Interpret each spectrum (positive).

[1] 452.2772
High [over 50%]:
311.258 [C19H35O3+]
Mid [10 to 50%]:
57.071 [C4H9+] 59.050 [C3H7O+] 62.061 [C2H8NO+] 81.070 [C6H9+] 89.060 [C4H9O2+] 218.939 280.300 [C19H38N+] 312.262
Low [up to 10%]:
69.070 [C5H9+] 71.086 [C5H11+] 83.086 [C6H11+] 85.102 [C6H13+] 95.086 [C7H11+] 97.102 [C7H13+] 133.086 [C6H13O3+] 298.310 299.134
Interpretation: Composition C21H43NO7P+; not identified further. (p = 0.99). RT = 2079 s

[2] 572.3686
High [over 50%]:
104.107 [C5H14NO+] 513.294
Mid [10 to 50%]:
59.050 [C3H7O+] 86.097 [C5H12N+] 89.060 146.982 [C2H5NaO4P+] 220.937 223.947 279.975 341.253 357.181 [C16H31NaO5P+] 367.320 509.183 511.194 514.297 529.209
Low [up to 10%]:
323.243 345.175
Interpretation: Likely formula C28H56NO7P ([M+Na]+, ion C28H56NNaO7P+). (p = 0.95). RT = 2063 s

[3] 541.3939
High [over 50%]:
59.050 [C3H7O+]
Mid [10 to 50%]:
89.060 101.060 117.091 [C6H13O2+]
Low [up to 10%]:
57.034 [C3H5O+] 57.071 104.107 115.075 [C6H11O2+] 133.086 218.940 369.177 481.184 513.102
Interpretation: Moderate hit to PPG (9), CC(COC(C)COC(C)COC(C)CO)OCC(C)OCC(C)OCC(C)OCC(C)OCC(C)O; C27H56O10 as [M+H]+. The formula is firmer than the structure. Class: Organooxygen compounds. RT = 2102 s

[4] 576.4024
High [over 50%]:
104.107 [C5H14NO+] 184.073 [C5H15NO4P+]
Low [up to 10%]:
86.097 [C5H12N+] 339.220 558.390
Interpretation: Fragments are those of a lysophosphatidylcholine. Mass fits LPC 22:2, C30H58NO7P, as [M+H]+. The chain is known only by its carbons and double bonds. RT = 2093 s

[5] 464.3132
High [over 50%]:
292.299 [C20H38N+]
Mid [10 to 50%]:
69.070 81.070 [C6H9+] 83.086 [C6H11+] 95.086 [C7H11+] 155.010 [C3H8O5P+] 293.303 310.310 [C20H40NO+] 311.257 339.219 446.301
Low [up to 10%]:
57.071 67.055 97.102 [C7H13+] 109.101 [C8H13+] 135.117 [C10H15+] 231.090 390.276
Interpretation: C23H46NO6P, [M+H]+: LPE O-18:2 or an isomer (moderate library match). RT = 2056 s

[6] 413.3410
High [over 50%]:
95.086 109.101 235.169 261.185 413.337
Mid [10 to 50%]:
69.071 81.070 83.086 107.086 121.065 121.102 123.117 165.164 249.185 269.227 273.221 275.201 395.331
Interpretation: Unknown. RT = 2065 s

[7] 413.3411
High [over 50%]:
95.086 [C7H11+] 109.101 [C8H13+] 235.169 [C15H23O2+] 261.184 301.141
Mid [10 to 50%]:
69.071 [C5H9+] 81.070 [C6H9+] 83.086 [C6H11+] 107.086 [C8H11+] 111.117 [C8H15+] 121.101 [C9H13+] 123.117 [C9H15+] 165.164 [C12H21+] 189.016 249.185 [C16H25O2+] 269.227 [C20H29+] 273.221 395.330
Interpretation: Composition C28H45O2+; not identified further. (p = 1.00). RT = 2059 s.
Ranked candidates for C28H44O2 [M+H]+: 1alpha-hydroxyvitamin D2, C=C1C(=CC=C2CCCC3(C)C2CCC3C(C)C=CC(C)C(C)C)CC(O)CC1O, p=0.06; CC1C(O)CCC2(C)C1CCC1(C)C3CCC4(C)CCC(C)(C)CC4C3=CC(=O)C12, p=0.05; other, p=0.89

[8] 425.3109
High [over 50%]:
59.050 [C3H7O+]
Mid [10 to 50%]:
101.060 117.091 [C6H13O2+]
Low [up to 10%]:
57.034 [C3H5O+] 57.071 69.071 71.086 81.071 83.086 86.097 89.060 [C4H9O2+] 95.086 109.101 184.074 266.249 285.243 349.173 365.192
Interpretation: Tentative: PPG (7) (C21H44O8, [M+H]+), C(C)(COC(C)COC(C)COC(C)COC(C)CO)OCC(C)OCC(C)O, or a close isomer. (Organooxygen compounds). RT = 2059 s

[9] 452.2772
High [over 50%]:
311.258 [C19H35O3+]
Mid [10 to 50%]:
59.050 [C3H7O+] 62.061 [C2H8NO+] 89.060 [C4H9O2+] 218.940 280.300 [C19H38N+]
Low [up to 10%]:
57.071 [C4H9+] 69.070 [C5H9+] 71.086 [C5H11+] 81.070 [C6H9+] 83.086 [C6H11+] 95.086 [C7H11+] 97.102 [C7H13+] 133.086 [C6H13O3+] 184.074 [C5H15NO4P+] 298.310 [C19H40NO+] 312.262 331.217
Interpretation: Composition C21H43NO7P+; not identified further. Class: Glycerophospholipids. (p = 1.00). RT = 2086 s

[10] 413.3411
High [over 50%]:
95.086 [C7H11+] 109.101 [C8H13+] 235.169 [C15H23O2+] 261.185 [C17H25O2+]
Mid [10 to 50%]:
69.071 [C5H9+] 81.070 [C6H9+] 83.086 [C6H11+] 107.086 [C8H11+] 121.065 [C8H9O+] 123.117 [C9H15+] 165.164 [C12H21+] 249.185 [C16H25O2+] 269.226 273.221 275.200 [C18H27O2+] 301.141 377.319 395.331 [C28H43O+ (loss of H2O)]
Interpretation: Composition C28H45O2+; not identified further. (p = 1.00). RT = 2071 s

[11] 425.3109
High [over 50%]:
59.050 [C3H7O+]
Mid [10 to 50%]:
101.060 117.091 [C6H13O2+]
Low [up to 10%]:
57.034 [C3H5O+] 57.071 69.071 71.086 81.070 83.086 86.097 89.060 [C4H9O2+] 95.086 97.102 184.073 266.248 285.241 365.194 411.258
Interpretation: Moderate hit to PPG (7), O(CC(C)OCC(C)OCC(C)O)C(C)COC(C)COC(C)COC(C)CO; C21H44O8 as [M+H]+. The formula is firmer than the structure. Belongs to Organic oxygen compounds / Organooxygen compounds. RT = 2064 s

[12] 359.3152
High [over 50%]:
57.071 [C4H9+] 71.086 [C5H11+] 85.102 [C6H13+] 95.086 [C7H11+]
Mid [10 to 50%]:
67.055 [C5H7+] 69.071 [C5H9+] 81.070 [C6H9+] 83.086 [C6H11+] 97.102 [C7H13+] 109.101 [C8H13+] 111.117 [C8H15+] 123.117 [C9H15+] 341.305 [C21H41O3+ (loss of H2O)]
Low [up to 10%]:
57.034 [C3H5O+] 66.958 137.132 [C10H17+] 285.280 [C18H37O2+ (loss of C3H6O2)] 297.297
Interpretation: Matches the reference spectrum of MG 18:0: C21H42O4, ion [M+H]+. The spectrum gives chain length, not branching or attachment site. Class: monoacylglycerol. RT = 2102 s

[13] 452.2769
High [over 50%]:
311.258 [C19H35O3+]
Mid [10 to 50%]:
57.071 [C4H9+] 62.061 [C2H8NO+] 81.070 [C6H9+] 83.086 [C6H11+] 89.060 [C4H9O2+] 161.029 218.939 280.300 [C19H38N+] 312.260 377.203
Low [up to 10%]:
59.050 [C3H7O+] 69.070 [C5H9+] 71.086 [C5H11+] 95.086 [C7H11+] 97.102 [C7H13+] 299.135 313.205
Interpretation: Composition C21H43NO7P+; not identified further. Class: Glycerophospholipids. (p = 1.00). RT = 2093 s

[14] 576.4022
High [over 50%]:
104.107 [C5H14NO+] 184.073 [C5H15NO4P+]
Low [up to 10%]:
60.081 86.097 [C5H12N+] 311.190 321.208 339.220 345.179 347.176 477.134 495.145
Interpretation: LPC 22:2, C30H58NO7P, [M+H]+; lysophosphatidylcholine by its class-specific fragments. The chain is known only by its carbons and double bonds. RT = 2106 s

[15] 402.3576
High [over 50%]:
81.070 [C6H9+] 83.086 [C6H11+] 95.086 [C7H11+] 97.102 [C7H13+] 109.101 [C8H13+] 275.273 [C20H35+] 293.283 367.321 [C23H43O3+ (loss of H2O + NH3)]
Mid [10 to 50%]:
57.071 [C4H9+] 67.055 [C5H7+] 69.071 [C5H9+] 71.086 [C5H11+] 111.117 [C8H15+] 121.102 [C9H13+] 123.117 [C9H15+] 135.117 [C10H15+] 283.263 [C18H35O2+] 359.138
Interpretation: Likely formula C23H44O4 ([M+NH4]+, ion C23H48NO4+). Class: Glycerolipids. (p = 0.98). RT = 2102 s

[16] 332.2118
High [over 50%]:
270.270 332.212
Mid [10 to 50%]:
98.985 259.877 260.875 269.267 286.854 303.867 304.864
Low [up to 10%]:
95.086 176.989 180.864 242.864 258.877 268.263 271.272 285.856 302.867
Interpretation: No annotation. RT = 2067 s

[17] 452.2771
High [over 50%]:
311.258 [C19H35O3+]
Mid [10 to 50%]:
57.071 [C4H9+] 62.061 [C2H8NO+] 69.071 [C5H9+] 71.086 [C5H11+] 81.070 [C6H9+] 83.086 [C6H11+] 89.060 [C4H9O2+] 95.086 [C7H11+] 97.101 [C7H13+] 161.030 218.939 280.300 [C19H38N+] 375.189 377.204 378.207
Low [up to 10%]:
59.050 [C3H7O+] 376.189
Interpretation: Composition C21H43NO7P+; not identified further. Class: Glycerophospholipids. (p = 1.00). RT = 2105 s

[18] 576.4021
High [over 50%]:
104.107 [C5H14NO+] 184.073 [C5H15NO4P+]
Low [up to 10%]:
86.097 [C5H12N+] 339.221 345.176 347.177 383.212 477.134 495.142 501.188 519.141 558.389
Interpretation: Fragments are those of a lysophosphatidylcholine. Mass fits LPC 22:2, C30H58NO7P, as [M+H]+. Double-bond position and branching are not determined. RT = 2099 s

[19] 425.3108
High [over 50%]:
59.050 [C3H7O+]
Mid [10 to 50%]:
101.060 117.091 [C6H13O2+]
Low [up to 10%]:
57.034 [C3H5O+] 57.071 69.071 71.086 81.070 83.086 86.097 89.060 [C4H9O2+] 95.086 97.102 184.073 266.248 285.241 365.192 411.258
Interpretation: Tentative: PPG (7) (C21H44O8, [M+H]+), CC(O)COC(C)COC(C)COC(C)COC(C)COC(C)COC(C)CO, or a close isomer. Class: Organic oxygen compounds / Organooxygen compounds. RT = 2090 s

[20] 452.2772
High [over 50%]:
311.258 [C19H35O3+]
Mid [10 to 50%]:
62.061 [C2H8NO+] 83.086 [C6H11+] 89.060 [C4H9O2+] 95.086 [C7H11+] 218.939 280.300 [C19H38N+] 407.232
Low [up to 10%]:
57.071 [C4H9+] 69.070 [C5H9+] 81.070 [C6H9+] 97.102 [C7H13+] 155.010 [C3H8O5P+] 298.310 [C19H40NO+] 299.134 312.260 405.233 406.235
Interpretation: Composition C21H43NO7P+; not identified further. Class: Glycerophospholipids. (p = 1.00). RT = 2061 s

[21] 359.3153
High [over 50%]:
57.071 [C4H9+] 71.086 [C5H11+] 85.102 [C6H13+] 95.086 [C7H11+]
Mid [10 to 50%]:
67.055 [C5H7+] 69.071 [C5H9+] 81.070 [C6H9+] 83.086 [C6H11+] 97.102 [C7H13+] 109.101 [C8H13+] 111.117 [C8H15+] 123.117 [C9H15+] 297.298 313.199 341.305 [C21H41O3+ (loss of H2O)]
Low [up to 10%]:
55.055 [C4H7+] 137.132 [C10H17+] 285.278
Interpretation: MG 18:0, C21H42O4, [M+H]+ (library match). The spectrum gives chain length, not branching or attachment site. RT = 2108 s

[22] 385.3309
High [over 50%]:
57.071 [C4H9+] 69.071 [C5H9+] 81.070 [C6H9+] 83.086 [C6H11+] 95.086 [C7H11+] 97.102 [C7H13+] 109.101 [C8H13+] 121.101 [C9H13+] 135.117 [C10H15+] 275.273 [C20H35+] 293.284 [C20H37O+ (loss of C3H8O3)] 319.142 367.321 [C23H43O3+ (loss of H2O)]
Mid [10 to 50%]:
59.050 [C3H7O+] 67.055 [C5H7+] 111.117 [C8H15+] 123.117 [C9H15+] 149.133 [C11H17+]
Interpretation: [M+H]+ of MG 20:1, C23H44O4. (p = 0.93). RT = 2104 s

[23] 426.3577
High [over 50%]:
59.050 [C3H7O+]
Mid [10 to 50%]:
57.071 [C4H9+] 67.055 [C5H7+] 69.071 [C5H9+] 81.070 [C6H9+] 95.086 [C7H11+] 101.060 [C5H9O2+] 107.086 [C8H11+] 109.101 [C8H13+] 117.091 [C6H13O2+] 121.101 [C9H13+] 135.117 [C10H15+] 184.073 [C9H12O4+•] 285.242 [C17H33O3+] 317.284 [C22H37O+]
Low [up to 10%]:
57.034 [C3H5O+] 83.086 [C6H11+] 97.101 [C7H13+]
Interpretation: Composition C25H48NO4+; not identified further. (p = 0.97). RT = 2072 s

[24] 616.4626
High [over 50%]:
59.050 [C3H7O+]
Mid [10 to 50%]:
89.060 [C4H9O2+] 104.107 117.091 [C6H13O2+] 345.176 [C13H29O10+] 389.213
Low [up to 10%]:
57.034 [C3H5O+] 71.086 [C5H11+] 81.071 [C6H9+] 86.097 95.086 [C7H11+] 175.133 [C9H19O3+] 221.949 277.975 347.177 367.321 397.206 527.212
Interpretation: [M+NH4]+ of C30H62O11: PPG (10), CC(O)COC(C)COC(C)COC(C)COC(C)COC(C)COC(C)COC(C)COC(C)COC(C)CO, or an isomer much like it. Class: Organooxygen compounds. (p = 0.92). RT = 2074 s.
Ranked candidates for C30H62O11 [M+NH4]+: PPG (10), CC(O)COC(C)COC(C)COC(C)COC(C)COC(C)COC(C)COC(C)COC(C)COC(C)CO, p=0.42; CC(O)COC(C)COC(C)COC(C)COC(C)COCC(C)OCC(C)OCC(C)OCC(C)OCC(C)O, p=0.03; other, p=0.55

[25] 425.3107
High [over 50%]:
59.050 [C3H7O+]
Mid [10 to 50%]:
101.060 117.091 [C6H13O2+]
Low [up to 10%]:
57.034 [C3H5O+] 57.071 69.071 71.086 81.070 83.086 85.102 86.097 95.086 97.102 184.074 266.248 285.241 365.192 411.256
Interpretation: Level 3: C21H44O8 | [M+H]+ | PPG (7) or isomer | CC(O)COC(C)COC(C)COC(C)COC(C)COC(C)COC(C)CO. RT = 2105 s

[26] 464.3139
High [over 50%]:
292.300 [C20H38N+]
Mid [10 to 50%]:
57.071 [C4H9+] 69.070 [C5H9+] 81.070 [C6H9+] 95.086 [C7H11+] 155.010 [C3H8O5P+] 310.311 [C20H40NO+] 311.258 [C19H35O3+] 339.221 446.302 [C23H45NO5P+ (loss of H2O)]
Low [up to 10%]:
71.086 [C5H11+] 83.086 [C6H11+] 97.102 [C7H13+] 109.102 [C8H13+] 121.102 [C9H13+] 184.074 [C5H15NO4P+] 293.303 390.276
Interpretation: Likely formula C23H46NO6P ([M+H]+, ion C23H47NO6P+). Class: Glycerophospholipids. (p = 0.83). RT = 2062 s

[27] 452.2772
High [over 50%]:
311.258 [C19H35O3+]
Mid [10 to 50%]:
57.071 [C4H9+] 59.050 [C3H7O+] 62.061 [C2H8NO+] 89.060 [C4H9O2+] 218.940 280.300 [C19H38N+]
Low [up to 10%]:
69.070 [C5H9+] 81.070 [C6H9+] 83.086 [C6H11+] 95.086 [C7H11+] 97.102 [C7H13+] 109.101 [C8H13+] 133.086 [C6H13O3+] 155.011 [C3H8O5P+] 184.074 [C5H15NO4P+] 298.311 [C19H40NO+] 312.261
Interpretation: Composition C21H43NO7P+; not identified further. Class: Glycerophospholipids. (p = 1.00). RT = 2073 s

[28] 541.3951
High [over 50%]:
59.050 [C3H7O+]
Mid [10 to 50%]:
89.060 101.060 117.091 [C6H13O2+] 513.099
Low [up to 10%]:
57.034 [C3H5O+] 57.071 104.107 115.076 [C6H11O2+] 133.086 218.940 274.953 369.175
Interpretation: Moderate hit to PPG (9), C(OC(C)COC(C)CO)C(C)OCC(C)OCC(C)OCC(C)OCC(C)OCC(C)OCC(C)O; C27H56O10 as [M+H]+. The formula is firmer than the structure. RT = 2078 s

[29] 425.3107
High [over 50%]:
59.050 [C3H7O+]
Mid [10 to 50%]:
101.060 117.091 [C6H13O2+]
Low [up to 10%]:
57.034 [C3H5O+] 57.071 69.070 71.086 83.086 86.097 89.060 [C4H9O2+] 95.086 97.102 109.102 184.073 266.247 285.241 365.193 411.260
Interpretation: Level 3: C21H44O8 | [M+H]+ | PPG (7) or isomer | CC(O)COC(C)COC(C)COC(C)COC(C)COC(C)COC(C)CO. Belongs to Organooxygen compounds. RT = 2095 s

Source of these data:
Species: Bathymodiolus azoricus
Acquired on: Q Exactive
Preparation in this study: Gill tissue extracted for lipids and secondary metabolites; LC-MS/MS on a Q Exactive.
Material: gill tissue
Study: Bathymodiolus comp
MassIVE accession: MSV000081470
